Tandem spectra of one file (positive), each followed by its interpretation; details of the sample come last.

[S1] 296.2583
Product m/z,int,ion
67.0549,50,C5H7+
69.0706,20,C5H9+
81.0705,82,C6H9+
83.0861,24,C6H11+
85.1018,51,C6H13+
95.0860,91,C7H11+
109.1015,61,C8H13+
113.0964,48,C7H13O+
121.1014,21,C9H13+
123.1171,21,C9H15+
133.1013,28,C10H13+
279.2317,100,C18H31O2+ loss of NH3
280.2352,20,
296.2583,28,C18H34NO2+ (precursor)
-> Ion formula C18H34NO2+; adduct and structure open. Confidence 0.99. RT 316 s.

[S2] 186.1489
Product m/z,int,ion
67.0550,48,C5H7+
71.0499,15,C4H7O+
72.0814,11,
81.0705,100,C6H9+
85.0654,29,C5H9O+
91.0549,10,C7H7+ loss of C3H13NO2
109.1015,11,C8H13+ loss of C2H7NO2
116.9520,16,
118.9677,13,
119.9755,19,
123.1170,32,C9H15+ loss of CH5NO2
133.1013,27,C10H13+ loss of 2 H2O + NH3
151.1119,16,C10H15O+ loss of H2O + NH3
169.1224,14,C10H17O2+ loss of NH3
-> Ion formula C10H20NO2+; adduct and structure open. Confidence 1.00. RT 316 s.

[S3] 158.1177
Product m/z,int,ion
55.9352,8,
72.0815,27,
90.9772,24,
95.0860,100,C7H11+ loss of CH5NO2
96.0894,10,
97.0081,8,
98.0969,23,
102.0918,8,
106.9924,18,
113.9640,16,
125.0027,18,
128.9509,15,
131.9744,10,
141.0910,9,C8H13O2+ loss of NH3
-> Ion formula C8H16NO2+; adduct and structure open. Confidence 1.00. RT 319 s.

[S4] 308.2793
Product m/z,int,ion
57.0707,24,C4H9+
60.0452,10,
69.0706,15,C5H9+
71.0863,40,C5H11+
80.9485,8,
83.0862,7,C6H11+
85.1018,30,C6H13+
89.0602,100,
90.9772,20,
97.1016,12,C7H13+
133.0860,23,
151.0966,60,C6H15O4+
268.3004,10,
291.2531,16,C16H35O4+ loss of NH3
-> Likely formula C16H34O4 ([M+NH4]+, ion C16H38NO4+). Class: Organooxygen compounds. Confidence 0.97. RT 324 s.
Chance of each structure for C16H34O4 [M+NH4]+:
2-[2-(2-decoxyethoxy)ethoxy]ethanol, CCCCCCCCCCOCCOCCOCCO 49%
2-[2-[2-(8-methylnonoxy)ethoxy]ethoxy]ethanol, CC(C)CCCCCCCOCCOCCOCCO 14%
2-[2-[2-(3-methylnonoxy)ethoxy]ethoxy]ethanol, CCCCCCC(C)CCOCCOCCOCCO 6%
2-[2-[2-(7-methylnonoxy)ethoxy]ethoxy]ethanol, CCC(C)CCCCCCOCCOCCOCCO 4%
none of these 27%

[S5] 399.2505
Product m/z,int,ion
55.0550,36,C4H7+
57.0707,76,C4H9+ from *CCCC
58.0740,5,
59.0499,8,C3H7O+
83.0861,33,C6H11+
98.9846,21,H4O4P+
101.0965,35,C6H13O+ from *CCOCCCC
125.0000,6,C2H6O4P+
143.0104,21,C2H8O5P+
199.0730,100,C6H16O5P+
200.0761,7,
299.1616,37,C12H28O6P+ from *OP(=O)(OCCOCCCC)OCCOCCCC
300.1649,5,
399.2504,4,C18H40O7P+ (precursor)
-> Tri(butoxyethyl)phosphate, CCCCOCCOP(=O)(OCCOCCCC)OCCOCCCC; C18H39O7P, [M+H]+. No standard was run. Confidence 0.97. RT 335 s.
Chance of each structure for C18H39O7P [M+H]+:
Tri(butoxyethyl)phosphate, CCCCOCCOP(=O)(OCCOCCCC)OCCOCCCC 97%
none of these 3%

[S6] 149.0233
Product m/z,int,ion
65.0393,3,C5H5+ loss of C3O3
82.0143,1,
93.0340,2,C6H5O+ loss of C2O2
100.0249,4,
105.0036,2,
105.0338,2,C7H5O+ loss of CO2
110.0091,3,
111.0443,2,
118.0349,1,
121.0286,19,C7H5O2+ loss of CO
122.0321,1,
128.0194,11,
146.0297,1,
149.0234,100,C8H5O3+ (precursor)
-> Ion formula C8H5O3+; adduct and structure open. Possibly formed in the source. Confidence 1.00. RT 345 s.

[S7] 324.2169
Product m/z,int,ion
55.0550,5,C4H7+
57.0707,36,C4H9+
60.0452,5,
69.0705,6,C5H9+
80.9485,6,
81.0705,5,C6H9+
83.0862,9,C6H11+
95.0861,4,C7H11+
97.1017,12,C7H13+
118.9442,4,
149.0234,100,C8H5O3+
150.0264,10,
246.2551,6,
282.3158,9,
-> Likely formula C18H26O4 ([M+NH4]+, ion C18H30NO4+). Class: Benzene and substituted derivatives. Confidence 0.98. RT 346 s.
Chance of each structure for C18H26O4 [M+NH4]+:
Dipentyl phthalate, CCCCCOC(=O)c1ccccc1C(=O)OCCCCC 14%
Monoisodecyl phthalate, CC(C)CCCCCCCOC(=O)c1ccccc1C(=O)O 3%
none of these 83%

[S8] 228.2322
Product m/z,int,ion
57.0707,5,C4H9+
69.0706,2,C5H9+
71.0862,2,C5H11+
74.0608,3,C3H8NO+
83.0861,1,C6H11+
88.0762,15,C4H10NO+
95.0859,2,C7H11+
102.0918,8,C5H12NO+
116.1072,3,C6H14NO+
116.9520,1,
119.9755,1,
163.9402,1,
163.9649,1,
228.2322,100,C14H30NO+ (precursor)
-> Tetradecanamide, CCCCCCCCCCCCCC(N)=O or a close isomer (C14H29NO, [M+H]+). Class: Fatty Acyls. Confidence 0.92. RT 349 s.
Chance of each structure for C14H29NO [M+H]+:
Tetradecanamide, CCCCCCCCCCCCCC(N)=O 92%
none of these 8%

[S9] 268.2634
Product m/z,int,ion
55.0550,7,C4H7+
57.0706,13,C4H9+
60.0452,10,C2H6NO+
69.0706,27,C5H9+
71.0862,14,C5H11+
80.9485,14,
83.0861,28,C6H11+
90.9772,22,
97.1017,21,C7H13+
109.1015,12,C8H13+
226.2531,16,C15H32N+ loss of C2H2O
228.2321,100,C14H30NO+ loss of C3H4
229.2356,13,
268.2636,46,C17H34NO+ (precursor)
-> Ion formula C17H34NO+; adduct and structure open. Confidence 0.99. RT 354 s.

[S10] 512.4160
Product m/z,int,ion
87.0446,4,
89.0602,100,C4H9O2+
90.0635,4,
133.0861,61,C6H13O3+
134.0894,5,
177.1123,11,C8H17O4+
327.2011,25,C14H31O8+
328.2043,5,
-> Likely formula C26H54O8 ([M+NH4]+, ion C26H58NO8+). Class: Organooxygen compounds. Confidence 0.95. RT 355 s.
Chance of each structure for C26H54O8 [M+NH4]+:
Dodecylheptaglycol, CCCCCCCCCCCCOCCOCCOCCOCCOCCOCCOCCO 30%
CCCCCCCCCCC(C)OCCOCCOCCOCCOCCOCCOCCO (in silico) 5%
none of these 65%

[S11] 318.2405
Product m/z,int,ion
64.9782,5,
89.0602,31,
90.9773,12,
91.8881,17,
119.0858,9,C9H11+
133.0862,8,
151.0966,24,
151.1075,5,
269.8397,5,
318.2402,100,C18H33NNaO2+ (precursor)
-> Ion formula C18H33NNaO2+; adduct and structure open. Another ion of the same compound would help confirm this. Confidence 0.97. RT 359 s.

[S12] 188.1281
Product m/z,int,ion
55.0550,48,C4H7+
69.0342,9,C4H5O+
69.0706,9,C5H9+
81.0705,9,C6H9+
83.0861,43,C6H11+
97.1016,99,C7H13+ loss of C2H5NO3
98.1050,9,
106.9049,15,
107.0859,26,C8H11+ loss of CH7NO3
120.9652,10,
121.9728,11,
125.0963,100,C8H13O+ loss of CH5NO2
142.1228,19,C8H16NO+ loss of CH2O2
171.1016,10,C9H15O3+ loss of NH3
-> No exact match. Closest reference: Azelaic acid, O=C(O)CCCCCCCC(=O)O ([M+H]+ 189.1121), shifted by -0.9840 (+HN -O). That gives C9H17NO3 ([M+H]+). Suggests O replaced by NH (such as acid to amide). The formula is firmer than the structure. RT 362 s.

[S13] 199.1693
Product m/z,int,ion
55.9352,10,
69.0706,100,C5H9+
74.0971,8,
88.9690,8,
107.9507,9,
111.1171,62,C8H15+ loss of C4H8O2
128.1434,7,
128.9508,44,
131.9742,18,
135.9456,17,
141.1387,7,
146.9615,16,
158.9614,14,
159.9693,9,
-> Likely formula C12H22O2 ([M+H]+, ion C12H23O2+). Confidence 0.98. RT 367 s.

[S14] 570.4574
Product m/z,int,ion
87.0445,5,C4H7O2+
89.0602,100,C4H9O2+
90.0637,3,
133.0860,59,C6H13O3+
134.0894,4,
177.1121,16,C8H17O4+
371.2273,15,C16H35O9+
-> Likely formula C29H60O9 ([M+NH4]+, ion C29H64NO9+). Confidence 0.96. RT 373 s.
Chance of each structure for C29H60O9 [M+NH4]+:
CCCCCCCCCCCC(C)OCCOCCOCCOCCOCCOCCOCCOCCO 26%
CCCCCCCCCCCCCOCCOCCOCCOCCOCCOCCOCCOCCO 14%
CCCCCCCCCCC(CC)OCCOCCOCCOCCOCCOCCOCCOCCO (in silico) 4%
CCCCCCC(CCCCCC)OCCOCCOCCOCCOCCOCCOCCOCCO (in silico) 3%
none of these 53%

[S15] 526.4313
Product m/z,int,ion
89.0602,100,
90.0636,4,
133.0860,66,
134.0893,4,
177.1123,11,
327.2011,25,C14H31O8+
328.2048,5,
-> Likely formula C27H56O8 ([M+NH4]+, ion C27H60NO8+). Class: Organooxygen compounds. Confidence 0.99. RT 373 s.
Chance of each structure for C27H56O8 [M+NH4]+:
CCCCCCCCCCCCCOCCOCCOCCOCCOCCOCCOCCO 19%
CCCCCCCCCCCC(C)OCCOCCOCCOCCOCCOCCOCCO (in silico) 10%
none of these 71%

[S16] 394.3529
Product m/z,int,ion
89.0602,100,
90.0636,5,
107.0707,6,C4H11O3+
133.0861,39,
134.0894,3,
151.0967,7,C6H15O4+
177.1122,6,
195.1227,89,C8H19O5+
196.1260,9,
-> Likely formula C21H44O5 ([M+NH4]+, ion C21H48NO5+). Class: Organooxygen compounds. Confidence 0.98. RT 377 s.
Chance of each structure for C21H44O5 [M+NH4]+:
2-[2-[2-(2-tridecoxyethoxy)ethoxy]ethoxy]ethanol, CCCCCCCCCCCCCOCCOCCOCCOCCO 13%
2-[2-[2-(2-tridecan-7-yloxyethoxy)ethoxy]ethoxy]ethanol, CCCCCCC(CCCCCC)OCCOCCOCCOCCO 6%
CCCCCCCCCCCC(C)OCCOCCOCCOCCO (in silico) 4%
none of these 77%

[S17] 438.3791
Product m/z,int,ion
89.0602,100,
90.0636,3,
133.0860,67,
134.0894,4,
151.0966,6,C6H15O4+
177.1122,9,
195.1228,4,C8H19O5+
239.1489,66,C10H23O6+
240.1520,10,
-> Likely formula C23H48O6 ([M+NH4]+, ion C23H52NO6+). Confidence 0.90. RT 378 s.
Chance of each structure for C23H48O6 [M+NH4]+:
2-[2-[2-[2-(2-tridecoxyethoxy)ethoxy]ethoxy]ethoxy]ethanol, CCCCCCCCCCCCCOCCOCCOCCOCCOCCO 13%
CCCCCCCCCCCC(C)OCCOCCOCCOCCOCCO (in silico) 8%
CCCCCCCC(CCCCC)OCCOCCOCCOCCOCCO 3%
none of these 76%

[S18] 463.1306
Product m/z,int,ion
73.0475,19,
91.0579,34,C4H11S+
149.0450,17,
167.0555,30,
223.0637,90,
224.0633,14,
225.0430,69,
227.0221,17,
281.0510,22,C16H11NO2S+•
285.0097,16,
299.0616,100,C16H13NO3S+•
300.0621,29,
301.0576,10,
355.0696,19,C19H10F3N2O2+
-> C23H25F3N2O5S, [M+H-2H2O]+, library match (level 2). SMILES c1cc2c(c(S(=O)(=O)N3C(C)CN(c4ccc(OC(F)(F)F)cc4)CC3C)c1)CC(C(=O)O)C2. RT 383 s.

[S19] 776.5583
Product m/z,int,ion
67.0550,34,C5H7+
79.0547,35,C6H7+
81.0706,38,C6H9+
91.0548,38,C7H7+
93.0703,35,C7H9+
95.0859,33,C7H11+
107.0857,20,C8H11+
119.0859,19,C9H11+
121.1014,14,C9H13+
131.0856,17,C10H11+
294.3156,20,C20H40N+
385.2736,100,
386.2773,21,
392.2922,39,C20H43NO4P+
-> Ion formula C45H79NO7P+; adduct and structure open. Confidence 0.99. RT 386 s.

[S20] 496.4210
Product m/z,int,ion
89.0603,100,
90.0636,6,
133.0861,61,
134.0894,4,
177.1122,14,
239.1491,3,
283.1752,44,C12H27O7+
284.1785,7,
-> Likely formula C26H54O7 ([M+NH4]+, ion C26H58NO7+). Confidence 0.91. RT 394 s.
Chance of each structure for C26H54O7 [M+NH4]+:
3,6,9,12,15,18-Hexaoxadotriacontan-1-ol, CCCCCCCCCCCCCCOCCOCCOCCOCCOCCOCCO 30%
CCCCCCCCCCCCC(C)OCCOCCOCCOCCOCCOCCO (in silico) 7%
none of these 63%

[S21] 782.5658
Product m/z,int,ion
57.0707,6,C4H9+
67.0550,3,
81.0706,6,C6H9+
83.0861,4,
86.0970,35,C5H12N+
95.0860,4,C7H11+
146.9817,67,C2H5NaO4P+
184.0734,100,
340.3940,3,
-> Ion formula C42H82NNaO8P+; adduct and structure open. Confidence 0.95. RT 395 s.

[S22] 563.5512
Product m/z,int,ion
57.0707,16,C4H9+
69.0706,23,C5H9+
81.0705,17,C6H9+
83.0861,28,C6H11+
95.0861,23,C7H11+
97.1017,33,C7H13+
109.1017,16,C8H13+
121.1013,18,C9H13+
135.1169,26,C10H15+
149.1325,14,C11H17+
247.2416,24,
265.2523,27,
282.2791,100,C18H36NO+
283.2823,15,
-> Ion formula C36H71N2O2+; adduct and structure open. Confidence 1.00. RT 397 s.

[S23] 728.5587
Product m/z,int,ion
55.0551,11,C4H7+
67.0550,12,C5H7+
69.0706,12,C5H9+
83.0861,9,C6H11+
86.0970,23,C5H12N+
95.0861,13,C7H11+
97.1017,11,C7H13+
121.1013,12,C9H13+
184.0734,100,C5H15NO4P+
224.1969,9,
292.2995,9,
339.2893,91,C21H39O3+
390.2774,18,C20H41NO4P+
615.9435,10,
-> Ion formula C41H79NO7P+; adduct and structure open. Class: Glycerophospholipids. Confidence 0.91. RT 399 s.

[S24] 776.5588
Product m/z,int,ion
67.0549,46,C5H7+
79.0548,38,C6H7+
81.0705,30,C6H9+
91.0548,41,C7H7+
93.0704,42,C7H9+
95.0861,31,C7H11+
105.0703,24,C8H9+
107.0859,26,C8H11+
131.0856,24,C10H11+
294.3154,28,C20H40N+
385.2739,100,
386.2773,25,
389.3033,30,
392.2922,42,C20H43NO4P+
-> Ion formula C45H79NO7P+; adduct and structure open. Class: Glycerophospholipids. Confidence 0.99. RT 407 s.

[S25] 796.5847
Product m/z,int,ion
55.0550,10,C4H7+
57.0707,8,C4H9+
67.0550,7,C5H7+
69.0706,13,C5H9+
71.0862,8,C5H11+
81.0704,12,C6H9+
86.0970,31,C5H12N+
95.0860,12,C7H11+
146.9818,19,
162.9558,11,
184.0734,100,C5H15NO4P+
185.0769,7,
264.2683,11,
445.4969,7,
-> Likely formula C45H82NO8P ([M+H]+, ion C45H83NO8P+). Class: Glycerophospholipids. Confidence 0.98. RT 417 s.

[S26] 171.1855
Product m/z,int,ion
67.0549,25,C5H7+
72.0451,7,
72.0814,8,C4H10N+ loss of C6H13N
86.0970,10,C5H12N+ loss of C5H11N
89.0715,7,
100.1125,100,C6H14N+ loss of C4H9N
101.1159,5,
109.1015,48,
111.0807,3,
128.1436,14,C8H18N+ loss of C2H5N
130.0612,3,
155.1067,10,
171.1857,6,C10H23N2+ (precursor)
-> Likely formula C10H22N2 ([M+H]+, ion C10H23N2+). Confidence 0.91. RT 419 s.

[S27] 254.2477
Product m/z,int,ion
55.0550,17,C4H7+
57.0707,15,C4H9+
60.0452,26,C2H6NO+
69.0706,31,C5H9+
71.0863,11,C5H11+
81.0705,9,C6H9+
83.0861,26,C6H11+
91.8875,23,
97.1017,24,C7H13+
111.1171,10,C8H15+
125.1326,9,C9H17+
185.8885,9,
212.2374,35,C14H30N+ loss of C2H2O
254.2477,100,C16H32NO+ (precursor)
-> Ion formula C16H32NO+; adduct and structure open. Confidence 1.00. RT 420 s.

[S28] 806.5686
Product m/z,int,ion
60.0816,3,
86.0970,23,C5H12N+
124.9998,6,C2H6O4P+
146.9818,15,
171.9505,3,
184.0734,100,C5H15NO4P+
185.0769,5,
334.1327,3,
517.3292,3,
528.9600,3,
658.0261,3,
709.5451,3,
-> [M+H]+ of PC 38:6, C46H80NO8P. Confidence 0.94. RT 430 s.

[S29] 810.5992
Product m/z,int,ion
86.0971,17,C5H12N+
125.0001,4,C2H6O4P+
146.9818,13,
184.0734,100,C5H15NO4P+
185.0774,4,
-> Likely formula C46H84NO8P ([M+H]+, ion C46H85NO8P+). Class: Glycerophospholipids. Confidence 0.91. RT 432 s.

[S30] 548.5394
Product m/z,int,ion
82.0658,4,C5H8N+
96.9852,4,
202.1635,3,
252.2683,6,
264.2685,100,C18H34N+
265.2724,18,
282.2791,13,C18H36NO+
358.0948,3,
359.0693,4,
381.2898,4,
408.4218,3,
414.3142,4,
466.6697,4,
485.3307,4,
-> Lipid: Cer 18:1;O2/18:0 (C36H71NO3, [M+H-H2O]+). RT 440 s.

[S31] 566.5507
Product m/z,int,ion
82.0658,4,C5H8N+
252.2684,10,C17H34N+
264.2685,100,C18H34N+
265.2719,21,
282.2791,11,C18H36NO+
-> Cer 18:1;O2/18:0, C36H71NO3, [M+H]+; ceramide by its class-specific fragments. RT 443 s.

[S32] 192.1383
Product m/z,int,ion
51.9004,5,
53.9526,5,
57.9619,5,
64.9176,5,
65.0872,5,
70.0659,10,C4H8N+
74.9507,5,
110.0716,10,
112.0871,6,
119.0494,100,C8H7O+ loss of C4H11N
124.0872,7,
162.8302,6,
192.1384,82,C12H18NO+ (precursor)
-> Ion formula C12H18NO+; adduct and structure open. Class: Benzene and substituted derivatives. Confidence 0.98. RT 446 s.

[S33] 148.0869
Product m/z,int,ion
66.0346,11,C4H4N+ loss of C4H6N2
67.0298,100,C3H3N2+ loss of C5H7N
91.8879,4,
106.0403,3,
107.0608,28,C6H7N2+ loss of C2H3N
108.0561,3,
108.0648,3,
108.0685,19,C6H8N2+•
109.0763,5,C6H9N2+ loss of C2HN
122.0715,6,C6H8N3+ loss of C2H2
123.9645,5,
124.9679,3,
125.0710,4,
148.0869,57,C8H10N3+ (precursor)
-> Ion formula C8H10N3+; adduct and structure open. Confidence 1.00. RT 448 s.
Chance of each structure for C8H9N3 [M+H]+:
5,7-dimethylimidazo[1,2-a]pyrimidine, Cc1cc(C)n2ccnc2n1 19%
none of these 81%

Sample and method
Acquired on: Q Exactive
Study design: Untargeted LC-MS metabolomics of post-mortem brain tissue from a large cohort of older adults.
This injection: run type: blank
Study: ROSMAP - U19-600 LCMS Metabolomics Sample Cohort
Tags: brain
